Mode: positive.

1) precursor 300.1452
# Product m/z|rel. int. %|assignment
86.0987|3|
91.0538|2|
93.0684|2|
96.0450|7|C5H6NO+
103.0558|5|
107.0464|2|
109.0736|2|
115.0783|2|
116.0704|4|C5H10NO2+ (loss of C9H12O4)
121.0649|98|C8H9O+ (loss of C6H13NO5)
122.0684|7|
132.1048|3|
138.0309|2|
138.0992|2|
143.1021|2|
150.0896|4|
152.0718|2|
162.0785|2|
169.0506|2|
173.0950|2|
244.0465|2|
264.1208|7|
265.1499|2|
282.0911|2|
282.1349|100|C14H20NO5+ (loss of H2O)
283.1386|15|
284.1342|2|
300.1444|11|precursor
-> C14H22NO6+; most likely C14H21NO6 as [M+H]+. No structure assigned. RT 0.6 min.
Structure candidates for C14H21NO6 [M+H]+, most likely first: Oc1ccc(CCNCC2(O)OCC(O)C(O)C2O)cc1 (in silico) 0.06 | OCC1OC(O)(CNCCc2ccc(O)cc2)C(O)C1O (in silico) 0.05 | none of these 0.89

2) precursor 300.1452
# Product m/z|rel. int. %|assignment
91.0549|2|
93.0687|5|
96.0433|1|
103.0537|3|
116.0711|2|
121.0648|46|C8H9O+ (loss of C6H13NO5)
122.0684|5|
126.0574|1|
138.0915|2|
144.0685|1|
145.0518|1|
150.0918|6|C9H12NO+ (loss of C5H10O5)
162.0774|4|
264.1232|6|C14H18NO4+ (loss of 2 H2O)
282.0783|1|
282.1352|100|C14H20NO5+ (loss of H2O)
283.0945|1|
283.1369|11|
284.1395|2|
300.1455|20|precursor
-> C14H22NO6+; most likely C14H21NO6 as [M+H]+. No structure assigned. RT 0.6 min.
Structure candidates for C14H21NO6 [M+H]+, most likely first: Oc1ccc(CCNCC2(O)OCC(O)C(O)C2O)cc1 (in silico) 0.06 | OCC1OC(O)(CNCCc2ccc(O)cc2)C(O)C1O (in silico) 0.05 | none of these 0.89

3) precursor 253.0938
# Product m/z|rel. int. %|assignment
76.9518|8|
84.9578|11|
93.0699|12|C7H9+ (loss of C3H4N4O4)
97.9890|4|
117.0910|7|
119.0321|16|
120.0305|6|
121.0663|19|
122.0743|4|
125.0732|8|
134.0581|7|
136.0593|11|
137.0459|100|C5H5N4O+ (loss of C5H8O3)
138.0398|4|
139.0530|10|
148.9871|9|
163.0640|6|
164.0037|5|
169.0101|6|
180.9490|5|
191.0236|4|
191.0751|6|
193.0367|6|C7H5N4O3+ (loss of C3H8O)
195.1126|4|
196.1130|6|
198.1450|5|
224.0968|4|
253.0955|28|precursor
-> The ion is C10H13N4O4+. RT 0.8 min.
Structure candidates for C10H12N4O4 [M+H]+, most likely first: Deoxyinosine, O=c1[nH]cnc2c1ncn2C1CC(O)C(CO)O1 0.10 | O=c1[nH]cnc2c1ncn2C1OC(CO)CC1O 0.05 | none of these 0.85

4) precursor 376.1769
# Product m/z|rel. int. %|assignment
86.0960|3|
90.0529|6|
90.9479|4|
105.0358|4|
105.0642|3|
112.9899|4|
120.0802|100|C8H10N+
121.0863|6|
131.0477|9|
132.0669|3|
149.0604|12|C9H9O2+
166.0862|75|C9H12NO2+
167.0908|9|
168.0663|4|
180.0639|4|
210.0478|7|
210.9992|4|
241.1221|3|
253.1240|4|
283.0283|3|
284.8805|3|
294.9677|3|
313.0461|4|
331.1057|5|
339.9702|4|
341.1671|4|
359.1421|4|
370.0070|3|
-> The ion is C20H26NO6+. Likely class: Carboxylic acids and derivatives. RT 1.1 min.

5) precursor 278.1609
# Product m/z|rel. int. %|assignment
86.0967|11|C5H12N+ (loss of C7H12O6)
87.0314|3|
98.0961|5|C6H12N+ (loss of C6H12O6)
111.0447|3|
128.1080|5|C7H14NO+ (loss of C5H10O5)
132.1015|6|C6H14NO2+ (loss of C6H10O4)
140.1091|4|
144.0831|2|
144.1029|3|
145.0771|8|
146.0749|4|
156.1043|4|
196.1373|4|
210.1140|4|
214.1443|57|C11H20NO3+ (loss of CH2O2 + H2O)
215.1477|5|
224.1318|3|
230.1395|7|C11H20NO4+ (loss of CH4O2)
232.1570|13|
233.1382|3|
242.0989|3|
242.1406|47|
243.1514|5|
259.1416|5|
260.1507|100|C12H22NO5+ (loss of H2O)
261.1551|13|
262.1543|3|
276.1409|3|
-> C12H24NO6+; most likely C12H23NO6 as [M+H]+. No structure assigned. RT 1.1 min.

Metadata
Organism: Homo sapiens
Acquired on: maXis
Extract: 90% ethanol
Cesarean delivery: No
Treatment: antibiotic use: <1 week
Material: stool
Clinical group: rotavirus vaccine non-responder
Dataset: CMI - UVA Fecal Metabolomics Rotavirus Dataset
